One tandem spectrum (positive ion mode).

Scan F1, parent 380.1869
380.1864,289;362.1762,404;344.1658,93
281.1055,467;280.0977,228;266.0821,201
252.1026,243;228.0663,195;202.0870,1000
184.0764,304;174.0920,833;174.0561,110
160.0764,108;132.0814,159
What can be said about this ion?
Level 4: C23H25NO4 | [M+H]+. Eluted at 398 s.
Peaks: m/z 132.0814 C9H10N+; m/z 160.0764 C10H10NO+; m/z 174.0561 C10H8NO2+; m/z 174.0920 C11H12NO+; m/z 184.0764 C12H10NO+; m/z 202.0870 C12H12NO2+; m/z 228.0663 C13H10NO3+; m/z 252.1026 C16H14NO2+; m/z 266.0821 C16H12NO3+; m/z 280.0977 C17H14NO3+; m/z 281.1055 C17H15NO3+•; m/z 344.1658 C23H22NO2+ (loss of 2 H2O); m/z 362.1762 C23H24NO3+ (loss of H2O); m/z 380.1864 C23H26NO4+ (precursor)

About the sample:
Organism or sample type: Epicoccum nigrum
Instrument: Q Exactive
Preparation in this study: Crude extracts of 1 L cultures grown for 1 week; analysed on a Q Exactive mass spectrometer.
Strain: cf0051
Time: 1 week
Setting: dark
Material: crude extract of culture
Dataset: Florida Citrus Strains crude extracts - 02212020
Keywords: citrus
